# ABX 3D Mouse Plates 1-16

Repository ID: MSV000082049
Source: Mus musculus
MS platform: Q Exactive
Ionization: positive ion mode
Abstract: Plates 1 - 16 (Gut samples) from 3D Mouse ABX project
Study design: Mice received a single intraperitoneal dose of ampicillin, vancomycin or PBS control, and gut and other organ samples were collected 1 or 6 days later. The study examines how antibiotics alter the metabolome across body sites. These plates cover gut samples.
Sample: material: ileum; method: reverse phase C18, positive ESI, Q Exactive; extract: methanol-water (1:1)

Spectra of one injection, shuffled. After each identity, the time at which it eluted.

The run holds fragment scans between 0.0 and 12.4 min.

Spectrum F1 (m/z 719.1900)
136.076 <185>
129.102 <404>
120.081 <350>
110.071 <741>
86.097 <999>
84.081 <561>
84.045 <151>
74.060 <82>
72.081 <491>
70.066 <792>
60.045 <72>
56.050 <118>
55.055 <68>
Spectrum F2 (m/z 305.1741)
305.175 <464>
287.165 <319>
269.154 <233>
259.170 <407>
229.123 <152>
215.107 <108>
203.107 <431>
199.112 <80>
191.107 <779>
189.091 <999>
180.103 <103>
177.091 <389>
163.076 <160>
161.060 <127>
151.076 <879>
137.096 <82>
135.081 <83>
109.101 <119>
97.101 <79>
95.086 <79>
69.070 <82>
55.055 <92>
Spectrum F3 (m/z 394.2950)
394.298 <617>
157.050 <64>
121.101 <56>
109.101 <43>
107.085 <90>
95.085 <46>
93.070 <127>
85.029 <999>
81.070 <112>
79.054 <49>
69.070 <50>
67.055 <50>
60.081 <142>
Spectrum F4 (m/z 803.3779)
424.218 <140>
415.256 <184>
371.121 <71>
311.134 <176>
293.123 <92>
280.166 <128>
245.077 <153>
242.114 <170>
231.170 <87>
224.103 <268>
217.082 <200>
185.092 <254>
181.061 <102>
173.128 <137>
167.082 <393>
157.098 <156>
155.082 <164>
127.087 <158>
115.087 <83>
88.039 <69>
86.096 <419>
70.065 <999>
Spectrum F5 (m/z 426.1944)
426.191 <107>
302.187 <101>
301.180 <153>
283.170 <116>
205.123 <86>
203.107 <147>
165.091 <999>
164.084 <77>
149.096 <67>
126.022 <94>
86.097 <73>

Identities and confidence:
F1 (719.1900): Level 4: C24H38N4O19S | [M+H]+. Retention time: 4.6 min.
Fragment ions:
  55.055 C4H7+
  56.050 C3H6N+
  60.045 C2H6NO+
  70.066 C4H8N+
  72.081 C4H10N+
  74.060 C3H8NO+
  84.045 C4H6NO+
  84.081 C5H10N+
  86.097 C5H12N+
  110.071 C5H8N3+
  120.081 C8H10N+
  129.102 C6H13N2O+
  136.076 C8H10NO+
F2 (305.1741): Composition C18H25O4+; not identified further. Retention time: 3.8 min.
Fragment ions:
  55.055 C4H7+
  69.070 C5H9+
  95.086 C7H11+
  97.101 C7H13+
  109.101 C8H13+
  135.081 C9H11O+
  137.096 C9H13O+
  151.076 C9H11O2+
  161.060 C10H9O2+
  163.076 C10H11O2+
  177.091 C11H13O2+
  189.091 C12H13O2+
  191.107 C12H15O2+
  199.112 C14H15O+
  203.107 C13H15O2+
  215.107 C14H15O2+ (loss of C4H10O2)
  229.123 C15H17O2+ (loss of C3H8O2)
  259.170 C17H23O2+ (loss of CH2O2)
  269.154 C18H21O2+ (loss of 2 H2O)
  287.165 C18H23O3+ (loss of H2O)
  305.175 precursor
F3 (394.2950): Tentative: CAR 16:3 (C23H40NO4, [M]+). Double-bond position and branching are not determined. Retention time: 5.5 min.
Fragment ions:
  79.054 C6H7+
  85.029 C4H5O2+
  93.070 C7H9+
  95.085 C7H11+
  107.085 C8H11+
  121.101 C9H13+
  394.298 precursor
F4 (803.3779): Likely formula C33H54N8O15 ([M+H]+, ion C33H55N8O15+). Retention time: 2.6 min.
Fragment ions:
  70.065 C4H8N+
  86.096 C5H12N+
  88.039 C3H6NO2+
  115.087 C5H11N2O+
  127.087 C6H11N2O+
  155.082 C7H11N2O2+
  157.098 C7H13N2O2+
  167.082 C8H11N2O2+
  173.128 C8H17N2O2+
  181.061 C8H9N2O3+
  185.092 C8H13N2O3+
  217.082 C8H13N2O5+
  224.103 C10H14N3O3+
  231.170 C11H23N2O3+
  242.114 C10H16N3O4+
  245.077 C9H13N2O6+
  280.166 C14H22N3O3+
  293.123 C12H21O8+
F5 (426.1944): Composition C21H32NO6S+; not identified further. Retention time: 4.2 min.
Fragment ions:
  86.097 C5H12N+
  126.022 C2H8NO3S+
  149.096 C10H13O+
  165.091 C10H13O2+
  203.107 C13H15O2+
  205.123 C13H17O2+
  283.170 C19H23O2+
  301.180 C19H25O3+
  426.191 precursor
